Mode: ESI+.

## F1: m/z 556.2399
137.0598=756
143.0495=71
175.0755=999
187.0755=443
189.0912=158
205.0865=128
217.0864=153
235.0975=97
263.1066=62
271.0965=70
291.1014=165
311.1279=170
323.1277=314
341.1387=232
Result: C26H34O12, [M+NH4]+, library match (level 2). SMILES COc1cc(C(O)C2COC(c3ccc(OC4OC(CO)C(O)C(O)C4O)c(OC)c3)C2CO)ccc1O The spectrum does not separate it from olivil 4-O-glucopyranoside (COc1cc(CC2(O)COC(c3ccc(OC4OC(CO)C(O)C(O)C4O)c(OC)c3)C2CO)ccc1O). Retention time: 114 s.
Assigned peaks: 137.0598: C8H9O2+; 175.0755: C11H11O2+; 187.0755: C12H11O2+; 189.0912: C12H13O2+; 205.0865: C12H13O3+; 217.0864: C13H13O3+; 271.0965: C16H15O4+; 291.1014: C19H15O3+

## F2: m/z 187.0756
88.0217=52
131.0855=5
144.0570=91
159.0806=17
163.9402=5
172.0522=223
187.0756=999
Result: The ion is C12H11O2+. Retention time: 116 s.
Assigned peaks: 144.0570: C10H8O+•; 159.0806: C11H11O+ loss of CO; 172.0522: C11H8O2+•; 187.0756: C12H11O2+ (precursor)

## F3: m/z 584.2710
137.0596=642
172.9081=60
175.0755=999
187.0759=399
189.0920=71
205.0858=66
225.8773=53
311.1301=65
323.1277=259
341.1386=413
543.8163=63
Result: Likely formula C28H38O12 ([M+NH4]+, ion C28H42NO12+). Likely class: Lignan glycosides. Retention time: 116 s.
Assigned peaks: 137.0596: C8H9O2+; 175.0755: C11H11O2+; 187.0759: C12H11O2+; 189.0920: C12H13O2+; 205.0858: C12H13O3+

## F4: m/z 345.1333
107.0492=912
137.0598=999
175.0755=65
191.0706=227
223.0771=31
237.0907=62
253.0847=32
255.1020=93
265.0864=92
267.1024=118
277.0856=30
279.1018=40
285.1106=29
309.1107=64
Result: The ion is C19H21O6+. Retention time: 119 s.
Assigned peaks: 107.0492: C7H7O+; 137.0598: C8H9O2+; 175.0755: C11H11O2+ loss of C8H10O4; 191.0706: C11H11O3+ loss of C8H10O3; 237.0907: C16H13O2+ loss of C3H8O4; 255.1020: C16H15O3+ loss of C3H6O3; 265.0864: C17H13O3+ loss of C2H8O3; 267.1024: C17H15O3+ loss of C2H6O3; 279.1018: C18H15O3+ loss of CH6O3

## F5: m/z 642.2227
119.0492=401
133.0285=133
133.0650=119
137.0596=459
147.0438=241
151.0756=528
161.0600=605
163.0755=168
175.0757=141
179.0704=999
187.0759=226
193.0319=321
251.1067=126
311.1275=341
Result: The ion is C29H40NO13S+. Retention time: 120 s.
Assigned peaks: 119.0492: C8H7O+; 133.0285: C8H5O2+; 133.0650: C9H9O+; 137.0596: C8H9O2+; 147.0438: C9H7O2+; 151.0756: C9H11O2+; 161.0600: C10H9O2+; 163.0755: C10H11O2+; 175.0757: C11H11O2+; 179.0704: C10H11O3+; 187.0759: C12H11O2+; 193.0319: C10H9O2S+; 251.1067: C17H15O2+; 311.1275: C19H19O4+

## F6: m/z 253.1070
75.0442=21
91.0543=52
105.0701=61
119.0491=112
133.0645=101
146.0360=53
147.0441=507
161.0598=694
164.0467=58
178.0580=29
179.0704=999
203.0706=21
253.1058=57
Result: The ion is C13H17O5+. Retention time: 123 s.
Possible structures for C13H16O5 [M+H]+ (probability): COc1cc(C=CC=O)ccc1OC(CO)CO 28%; something else 72%
Assigned peaks: 91.0543: C7H7+ loss of C6H10O5; 105.0701: C8H9+ loss of C5H8O5; 119.0491: C8H7O+ loss of C5H10O4; 133.0645: C9H9O+ loss of C4H8O4; 147.0441: C9H7O2+ loss of C4H10O3; 161.0598: C10H9O2+ loss of C3H8O3; 179.0704: C10H11O3+ loss of C3H6O2; 253.1058: C13H17O5+ (precursor)

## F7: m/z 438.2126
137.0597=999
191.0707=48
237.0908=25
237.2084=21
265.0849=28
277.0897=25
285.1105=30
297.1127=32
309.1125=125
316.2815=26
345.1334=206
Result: Likely formula C22H28O8 ([M+NH4]+, ion C22H32NO8+). Retention time: 125 s.
Assigned peaks: 137.0597: C8H9O2+; 191.0707: C11H11O3+; 309.1125: C19H17O4+ loss of C3H15NO4; 345.1334: C19H21O6+ loss of C3H11NO2

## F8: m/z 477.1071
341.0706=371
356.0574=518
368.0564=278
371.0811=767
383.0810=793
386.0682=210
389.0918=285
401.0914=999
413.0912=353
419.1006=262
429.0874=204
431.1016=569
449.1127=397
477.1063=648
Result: Formula C21H13FN8O5 ([M+H]+), rings plus double bonds: 19. No structure assigned. Retention time: 126 s.
Assigned peaks: 389.0918: C18H10FN8O2+ loss of C3H4O3; 401.0914: C19H10FN8O2+ loss of C2H4O3; 413.0912: C20H10FN8O2+ loss of CH2O2 + H2O; 419.1006: C19H12FN8O3+ loss of C2H2O2; 429.0874: C20H10FN8O3+ loss of CH4O2; 431.1016: C20H12FN8O3+ loss of CH2O2; 449.1127: C20H14FN8O4+ loss of CO; 477.1063: C21H14FN8O5+ (precursor)

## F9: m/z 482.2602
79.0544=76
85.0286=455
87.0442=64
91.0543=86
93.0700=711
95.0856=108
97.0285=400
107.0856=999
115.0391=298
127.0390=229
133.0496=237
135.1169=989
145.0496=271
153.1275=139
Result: Level 3: related to the [M+NH4]+ ion of [(1S,5R)-6,6-Dimethylbicyclo[3.1.1]hept-2-en-2-yl]methyl 6-O-alpha-L-arabinopyranosyl-beta-D-glucopyranoside, CC1(C)C2CC=C(COC3OC(COC4OCC(O)C(O)C4O)C(O)C(O)C3O)C1C2, with +H2O (+18.0106 Da). 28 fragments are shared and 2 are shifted. That gives C21H40NO11+. The link is tentative. Retention time: 133 s.
Assigned peaks: 79.0544: C6H7+; 85.0286: C4H5O2+; 87.0442: C4H7O2+; 91.0543: C7H7+; 93.0700: C7H9+; 97.0285: C5H5O2+; 107.0856: C8H11+; 115.0391: C5H7O3+; 127.0390: C6H7O3+; 133.0496: C5H9O4+; 135.1169: C10H15+; 145.0496: C6H9O4+; 153.1275: C10H17O+

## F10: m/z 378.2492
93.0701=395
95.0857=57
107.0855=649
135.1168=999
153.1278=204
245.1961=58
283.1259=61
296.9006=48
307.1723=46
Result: Likely formula C18H32O7 ([M+NH4]+, ion C18H36NO7+). Retention time: 134 s.
Assigned peaks: 93.0701: C7H9+; 95.0857: C7H11+; 107.0855: C8H11+; 135.1168: C10H15+; 153.1278: C10H17O+

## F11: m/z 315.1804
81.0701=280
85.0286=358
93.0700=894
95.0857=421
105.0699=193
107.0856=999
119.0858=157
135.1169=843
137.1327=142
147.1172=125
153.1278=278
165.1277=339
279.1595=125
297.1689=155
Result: The ion is C16H27O6+. Retention time: 135 s.
Assigned peaks: 81.0701: C6H9+; 85.0286: C4H5O2+; 93.0700: C7H9+; 95.0857: C7H11+; 105.0699: C8H9+; 107.0856: C8H11+; 119.0858: C9H11+ loss of C7H16O6; 135.1169: C10H15+ loss of C6H12O6; 137.1327: C10H17+ loss of C6H10O6; 147.1172: C11H15+ loss of C5H12O6; 153.1278: C10H17O+ loss of C6H10O5; 165.1277: C11H17O+ loss of C5H10O5; 279.1595: C16H23O4+ loss of 2 H2O; 297.1689: C16H25O5+ loss of H2O

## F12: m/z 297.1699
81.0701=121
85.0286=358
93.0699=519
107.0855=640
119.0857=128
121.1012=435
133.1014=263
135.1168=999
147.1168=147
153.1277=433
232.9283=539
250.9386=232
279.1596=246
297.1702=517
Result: The ion is C16H25O5+. Co-elutes with F11, which gives this ion as a fragment: possibly formed in the source. Retention time: 135 s.
Assigned peaks: 81.0701: C6H9+; 85.0286: C4H5O2+; 93.0699: C7H9+; 107.0855: C8H11+ loss of C8H14O5; 119.0857: C9H11+ loss of C7H14O5; 121.1012: C9H13+ loss of C7H12O5; 133.1014: C10H13+ loss of C6H12O5; 135.1168: C10H15+ loss of C6H10O5; 147.1168: C11H15+ loss of C5H10O5; 153.1277: C10H17O+ loss of C6H8O4; 279.1596: C16H23O4+ loss of H2O; 297.1702: C16H25O5+ (precursor)

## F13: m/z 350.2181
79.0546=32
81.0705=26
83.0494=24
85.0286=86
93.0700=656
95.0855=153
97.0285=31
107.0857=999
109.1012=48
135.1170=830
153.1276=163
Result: Likely formula C16H28O7 ([M+NH4]+, ion C16H32NO7+). Likely class: Prenol lipids. Retention time: 135 s.
Possible structures for C16H28O7 [M+NH4]+ (probability): CC(C)C1(OC2OC(CO)C(O)C(O)C2O)CC=C(CO)CC1 5%; CC(C)=CCC(O)C(C)=CCOC1OC(CO)C(O)C(O)C1O 5%; something else 90%
Assigned peaks: 85.0286: C4H5O2+; 93.0700: C7H9+; 95.0855: C7H11+; 107.0857: C8H11+; 109.1012: C8H13+; 135.1170: C10H15+; 153.1276: C10H17O+ loss of C6H15NO6

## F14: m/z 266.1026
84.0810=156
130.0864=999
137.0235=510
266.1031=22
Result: Likely formula C13H15NO5 ([M+H]+, ion C13H16NO5+). Retention time: 139 s.
Possible structures for C13H15NO5 [M+H]+ (probability): 1-(2,4-dihydroxybenzoyl)piperidine-2-carboxylic acid, O=C(O)C1CCCCN1C(=O)c1ccc(O)cc1O 16%; 1-(2,5-dihydroxybenzoyl)piperidine-2-carboxylic acid, O=C(O)C1CCCCN1C(=O)c1cc(O)ccc1O 4%; CC1(C(=O)O)CCCN1C(=O)c1ccc(O)cc1O 4%; 1-(2,3-dihydroxybenzoyl)piperidine-2-carboxylic acid, O=C(O)C1CCCCN1C(=O)c1cccc(O)c1O 4%; something else 72%
Assigned peaks: 84.0810: C5H10N+ loss of C8H6O5; 130.0864: C6H12NO2+ loss of C7H4O3; 137.0235: C7H5O3+ loss of C6H11NO2; 266.1031: C13H16NO5+ (precursor)

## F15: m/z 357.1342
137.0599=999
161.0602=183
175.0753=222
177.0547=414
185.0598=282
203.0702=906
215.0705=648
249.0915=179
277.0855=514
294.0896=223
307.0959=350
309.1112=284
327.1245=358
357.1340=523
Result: The ion is C20H21O6+. Retention time: 144 s.
Assigned peaks: 137.0599: C8H9O2+; 161.0602: C10H9O2+ loss of C10H12O4; 175.0753: C11H11O2+ loss of C9H10O4; 177.0547: C10H9O3+ loss of C10H12O3; 185.0598: C12H9O2+ loss of C8H12O4; 203.0702: C12H11O3+ loss of C8H10O3; 215.0705: C13H11O3+ loss of C7H10O3; 249.0915: C17H13O2+ loss of C3H8O4; 277.0855: C18H13O3+ loss of C2H8O3; 294.0896: C18H14O4+•; 307.0959: C19H15O4+ loss of CH6O2; 309.1112: C19H17O4+ loss of CH4O2; 357.1340: C20H21O6+ (precursor)

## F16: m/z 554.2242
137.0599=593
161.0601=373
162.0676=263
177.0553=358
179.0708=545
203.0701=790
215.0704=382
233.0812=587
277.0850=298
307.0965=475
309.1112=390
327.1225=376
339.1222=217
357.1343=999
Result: Likely formula C26H32O12 ([M+NH4]+, ion C26H36NO12+). Retention time: 145 s.
Assigned peaks: 137.0599: C8H9O2+; 161.0601: C10H9O2+; 162.0676: C10H10O2+•; 177.0553: C10H9O3+; 179.0708: C10H11O3+; 203.0701: C12H11O3+; 215.0704: C13H11O3+; 233.0812: C13H13O4+; 327.1225: C19H19O5+; 357.1343: C20H21O6+ loss of C6H15NO6

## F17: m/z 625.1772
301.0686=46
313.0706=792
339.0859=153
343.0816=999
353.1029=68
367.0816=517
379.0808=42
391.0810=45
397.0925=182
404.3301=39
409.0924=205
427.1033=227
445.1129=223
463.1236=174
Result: The ion is C28H33O16+. Likely class: Flavonoids. Retention time: 145 s.
Assigned peaks: 313.0706: C17H13O6+; 339.0859: C19H15O6+; 343.0816: C18H15O7+; 353.1029: C20H17O6+; 367.0816: C20H15O7+; 397.0925: C21H17O8+; 427.1033: C22H19O9+ loss of C6H14O7; 445.1129: C22H21O10+ loss of C6H12O6; 463.1236: C22H23O11+ loss of C6H10O5

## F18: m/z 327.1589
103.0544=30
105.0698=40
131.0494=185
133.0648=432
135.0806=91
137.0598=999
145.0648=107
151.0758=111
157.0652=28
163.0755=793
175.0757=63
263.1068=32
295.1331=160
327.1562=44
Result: The ion is C20H23O4+. Retention time: 152 s.
Assigned peaks: 131.0494: C9H7O+ loss of C11H16O3; 133.0648: C9H9O+ loss of C11H14O3; 135.0806: C9H11O+ loss of C11H12O3; 137.0598: C8H9O2+ loss of C12H14O2; 145.0648: C10H9O+ loss of C10H14O3; 151.0758: C9H11O2+ loss of C11H12O2; 163.0755: C10H11O2+ loss of C10H12O2; 175.0757: C11H11O2+ loss of C9H12O2; 295.1331: C19H19O3+ loss of CH4O; 327.1562: C20H23O4+ (precursor)

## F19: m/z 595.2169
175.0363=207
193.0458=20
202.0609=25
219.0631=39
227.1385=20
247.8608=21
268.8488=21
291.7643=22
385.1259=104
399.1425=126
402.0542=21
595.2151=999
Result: Likely formula C30H36O11 ([M+Na]+, ion C30H36NaO11+). Retention time: 155 s.
Possible structures for C30H36O11 [M+Na]+ (probability): COc1cc(C(O)C(CO)Oc2ccc(C(O)C(CO)Oc3ccc(C=CCO)cc3OC)cc2OC)ccc1O (in silico) 13%; COc1cc(C(O)C(CO)Oc2c(OC)cc(C3Oc4c(O)cc(CCCO)cc4C3CO)cc2OC)ccc1O (in silico) 6%; COc1cc(C(O)C(CO)Oc2ccc(C3OC(c4ccc(O)c(OC)c4)C(CO)C3CO)cc2OC)ccc1O 3%; COc1ccc(C(O)C(CO)Oc2c(OC)cc(C3Oc4c(O)cc(CCCO)cc4C3CO)cc2OC)cc1O 3%; something else 75%
Assigned peaks: 175.0363: C8H8NaO3+; 202.0609: C10H11NaO3+•; 219.0631: C10H12NaO4+; 385.1259: C19H22NaO7+; 399.1425: C20H24NaO7+ loss of C10H12O4; 595.2151: C30H36NaO11+ (precursor)

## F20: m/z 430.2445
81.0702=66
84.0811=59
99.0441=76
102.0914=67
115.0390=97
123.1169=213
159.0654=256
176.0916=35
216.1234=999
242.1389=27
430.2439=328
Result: The ion is C21H36NO8+. Likely class: Carboxylic acids and derivatives. Retention time: 157 s.
Assigned peaks: 81.0702: C6H9+; 84.0811: C5H10N+; 99.0441: C5H7O2+; 102.0914: C5H12NO+; 115.0390: C5H7O3+; 123.1169: C9H15+; 159.0654: C7H11O4+; 216.1234: C10H18NO4+; 430.2439: C21H36NO8+ (precursor)

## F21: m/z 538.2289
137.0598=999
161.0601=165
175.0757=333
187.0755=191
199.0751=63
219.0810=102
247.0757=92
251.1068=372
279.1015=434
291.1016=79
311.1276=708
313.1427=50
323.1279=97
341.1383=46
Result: C26H32O11, [M+NH4]+: Dehydrodiconiferyl alcohol 4-O-beta-D-glucopyranoside or an isomer (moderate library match). COc1cc(C2Oc3c(OC)cc(C=CCO)cc3C2CO)ccc1OC1OC(CO)C(O)C(O)C1O. Retention time: 158 s.
Assigned peaks: 137.0598: C8H9O2+; 161.0601: C10H9O2+; 175.0757: C11H11O2+; 187.0755: C12H11O2+; 199.0751: C13H11O2+; 219.0810: C16H11O+; 247.0757: C17H11O2+; 251.1068: C17H15O2+; 279.1015: C18H15O3+; 291.1016: C19H15O3+; 311.1276: C19H19O4+; 341.1383: C20H21O5+ loss of C6H15NO6

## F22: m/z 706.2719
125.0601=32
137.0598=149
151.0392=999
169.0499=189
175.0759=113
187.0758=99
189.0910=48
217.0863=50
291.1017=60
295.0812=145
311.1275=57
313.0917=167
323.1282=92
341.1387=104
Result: Likely formula C34H40O15 ([M+NH4]+, ion C34H44NO15+). Likely class: Lignan glycosides. Retention time: 159 s.
Possible structures for C34H40O15 [M+NH4]+ (probability): COc1cc(C(=O)OCC2OC(Oc3ccc(C4OCC(C(O)c5ccc(O)c(OC)c5)C4CO)cc3OC)C(O)C(O)C2O)ccc1O (in silico) 9%; COc1cc(C(=O)OCC2OC(Oc3ccc(C(O)C4COC(c5ccc(O)c(OC)c5)C4CO)cc3OC)C(O)C(O)C2O)ccc1O (in silico) 7%; something else 84%
Assigned peaks: 137.0598: C8H9O2+; 151.0392: C8H7O3+; 169.0499: C8H9O4+; 175.0759: C11H11O2+; 187.0758: C12H11O2+; 189.0910: C12H13O2+; 217.0863: C13H13O3+; 291.1017: C19H15O3+; 295.0812: C14H15O7+; 311.1275: C19H19O4+; 313.0917: C14H17O8+; 323.1282: C20H19O4+; 341.1387: C20H21O5+

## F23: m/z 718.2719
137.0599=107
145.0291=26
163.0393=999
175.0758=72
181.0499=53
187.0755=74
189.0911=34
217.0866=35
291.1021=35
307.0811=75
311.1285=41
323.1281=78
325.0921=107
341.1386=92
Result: Likely formula C35H40O15 ([M+NH4]+, ion C35H44NO15+). Likely class: Lignan glycosides. Retention time: 159 s.
Possible structures for C35H40O15 [M+NH4]+ (probability): COc1cc(C2OCC(C(O)c3ccc(OC4OC(COC(=O)C=Cc5ccc(O)c(O)c5)C(O)C(O)C4O)c(OC)c3)C2CO)ccc1O (in silico) 6%; COc1cc(C(O)C2COC(c3ccc(O)c(OC)c3)C2COC2OC(COC(=O)C=Cc3ccc(O)c(O)c3)C(O)C(O)C2O)ccc1O (in silico) 5%; COc1cc(C(O)C2COC(c3ccc(OC4OC(COC(=O)C=Cc5ccc(O)c(O)c5)C(O)C(O)C4O)c(OC)c3)C2CO)ccc1O (in silico) 3%; something else 86%
Assigned peaks: 137.0599: C8H9O2+; 163.0393: C9H7O3+; 175.0758: C11H11O2+; 181.0499: C9H9O4+; 187.0755: C12H11O2+; 307.0811: C15H15O7+; 311.1285: C19H19O4+; 323.1281: C20H19O4+; 325.0921: C15H17O8+; 341.1386: C20H21O5+

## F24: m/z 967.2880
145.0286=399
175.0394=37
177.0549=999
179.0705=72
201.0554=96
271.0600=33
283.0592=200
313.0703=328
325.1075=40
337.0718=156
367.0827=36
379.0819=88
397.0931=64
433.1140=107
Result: Not annotated. Retention time: 159 s.

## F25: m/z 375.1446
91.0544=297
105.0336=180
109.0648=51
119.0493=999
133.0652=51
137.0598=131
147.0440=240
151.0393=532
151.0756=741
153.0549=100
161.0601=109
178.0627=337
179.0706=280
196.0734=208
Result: Likely formula C20H22O7 ([M+H]+, ion C20H23O7+). Retention time: 174 s.
Assigned peaks: 91.0544: C7H7+; 105.0336: C7H5O+; 109.0648: C7H9O+; 119.0493: C8H7O+; 133.0652: C9H9O+; 137.0598: C8H9O2+; 147.0440: C9H7O2+; 151.0393: C8H7O3+; 151.0756: C9H11O2+; 153.0549: C8H9O3+; 161.0601: C10H9O2+; 178.0627: C10H10O3+•; 179.0706: C10H11O3+ loss of C10H12O4; 196.0734: C10H12O4+•

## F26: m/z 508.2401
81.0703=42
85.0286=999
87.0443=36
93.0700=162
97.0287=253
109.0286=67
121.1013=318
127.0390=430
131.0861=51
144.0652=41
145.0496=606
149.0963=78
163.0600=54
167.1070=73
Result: Likely formula C22H34O12 ([M+NH4]+, ion C22H38NO12+). Likely class: Organooxygen compounds. Retention time: 175 s.
Possible structures for C22H34O12 [M+NH4]+ (probability): jasminoside R, CC1=C(C(=O)OC2OC(COC3OC(CO)C(O)C(O)C3O)C(O)C(O)C2O)C(C)(C)CC=C1 21%; CCC=CCC=CC=CC(=O)OC1OC(CO)C(O)C(O)C1OC1OC(CO)C(O)C(O)C1O 6%; something else 73%
Assigned peaks: 81.0703: C6H9+; 85.0286: C4H5O2+; 93.0700: C7H9+; 97.0287: C5H5O2+; 109.0286: C6H5O2+; 121.1013: C9H13+; 127.0390: C6H7O3+; 131.0861: C10H11+; 145.0496: C6H9O4+; 149.0963: C10H13O+; 163.0600: C6H11O5+; 167.1070: C10H15O2+

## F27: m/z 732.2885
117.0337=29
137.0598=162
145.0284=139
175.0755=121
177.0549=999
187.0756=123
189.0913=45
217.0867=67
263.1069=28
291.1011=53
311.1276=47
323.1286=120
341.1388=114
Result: Likely formula C36H42O15 ([M+NH4]+, ion C36H46NO15+). Likely class: Lignan glycosides. Retention time: 178 s.
Assigned peaks: 137.0598: C8H9O2+; 145.0284: C9H5O2+; 175.0755: C11H11O2+; 177.0549: C10H9O3+; 187.0756: C12H11O2+; 189.0913: C12H13O2+; 217.0867: C13H13O3+; 291.1011: C19H15O3+; 311.1276: C19H19O4+; 323.1286: C20H19O4+; 341.1388: C20H21O5+

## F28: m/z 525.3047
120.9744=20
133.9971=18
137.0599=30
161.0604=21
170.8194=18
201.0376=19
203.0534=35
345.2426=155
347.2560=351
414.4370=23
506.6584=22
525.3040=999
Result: Likely formula C26H46O9 ([M+Na]+, ion C26H46NaO9+). Retention time: 182 s.
Assigned peaks: 137.0599: C8H9O2+; 161.0604: C10H9O2+; 201.0376: C6H10NaO6+; 203.0534: C6H12NaO6+; 347.2560: C20H36NaO3+ loss of C6H10O6; 525.3040: C26H46NaO9+ (precursor)

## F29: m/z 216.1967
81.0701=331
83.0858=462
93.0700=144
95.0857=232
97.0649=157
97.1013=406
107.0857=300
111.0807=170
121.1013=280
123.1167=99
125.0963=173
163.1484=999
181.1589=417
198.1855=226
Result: The ion is C12H26NO2+. Retention time: 205 s.
Assigned peaks: 81.0701: C6H9+ loss of C6H17NO2; 83.0858: C6H11+ loss of C6H15NO2; 93.0700: C7H9+ loss of C5H17NO2; 95.0857: C7H11+ loss of C5H15NO2; 97.0649: C6H9O+ loss of C6H17NO; 97.1013: C7H13+ loss of C5H13NO2; 107.0857: C8H11+ loss of C4H15NO2; 111.0807: C7H11O+ loss of C5H15NO; 121.1013: C9H13+ loss of C3H13NO2; 123.1167: C9H15+ loss of C3H11NO2; 163.1484: C12H19+ loss of 2 H2O + NH3; 181.1589: C12H21O+ loss of H2O + NH3; 198.1855: C12H24NO+ loss of H2O

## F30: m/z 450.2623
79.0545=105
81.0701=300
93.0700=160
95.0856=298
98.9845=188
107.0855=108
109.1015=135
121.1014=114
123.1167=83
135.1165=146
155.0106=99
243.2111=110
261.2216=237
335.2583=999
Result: The ion is C21H41NO7P+. Likely class: Glycerophospholipids. Retention time: 298 s.
Assigned peaks: 79.0545: C6H7+; 81.0701: C6H9+; 93.0700: C7H9+; 95.0856: C7H11+; 98.9845: H4O4P+; 107.0855: C8H11+; 109.1015: C8H13+; 121.1014: C9H13+; 123.1167: C9H15+; 135.1165: C10H15+; 155.0106: C3H8O5P+; 243.2111: C18H27+; 261.2216: C18H29O+ loss of C3H12NO6P

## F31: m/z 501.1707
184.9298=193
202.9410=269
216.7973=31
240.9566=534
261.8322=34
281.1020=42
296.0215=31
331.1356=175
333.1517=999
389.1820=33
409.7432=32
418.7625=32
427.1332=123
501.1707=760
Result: No annotation. Retention time: 301 s.

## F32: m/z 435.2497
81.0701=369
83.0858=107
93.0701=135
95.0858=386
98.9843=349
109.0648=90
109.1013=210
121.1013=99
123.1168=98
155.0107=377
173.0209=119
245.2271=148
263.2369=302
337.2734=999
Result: Likely formula C21H39O7P ([M+H]+, ion C21H40O7P+). Likely class: Glycerophospholipids. Retention time: 308 s.
Assigned peaks: 81.0701: C6H9+; 83.0858: C6H11+; 93.0701: C7H9+; 95.0858: C7H11+; 98.9843: H4O4P+; 109.0648: C7H9O+; 109.1013: C8H13+; 121.1013: C9H13+; 123.1168: C9H15+; 155.0107: C3H8O5P+; 173.0209: C3H10O6P+; 245.2271: C18H29+ loss of C3H11O7P; 263.2369: C18H31O+ loss of C3H9O6P; 337.2734: C21H37O3+ loss of H3PO4

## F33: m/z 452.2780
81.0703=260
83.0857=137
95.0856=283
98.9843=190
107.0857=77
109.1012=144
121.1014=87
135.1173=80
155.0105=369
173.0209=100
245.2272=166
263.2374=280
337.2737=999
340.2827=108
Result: The ion is C21H43NO7P+. Likely class: Glycerophospholipids. Retention time: 309 s.
Assigned peaks: 81.0703: C6H9+; 83.0857: C6H11+; 95.0856: C7H11+; 98.9843: H4O4P+; 107.0857: C8H11+; 109.1012: C8H13+; 121.1014: C9H13+; 135.1173: C10H15+; 155.0105: C3H8O5P+; 173.0209: C3H10O6P+; 245.2272: C18H29+; 263.2374: C18H31O+ loss of C3H12NO6P

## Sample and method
Species: Cucumis melo
MS platform: Q Exactive
Material: stem 1
Treatment: Pseudomonas 3610
Data set: bacterized plants
Accession: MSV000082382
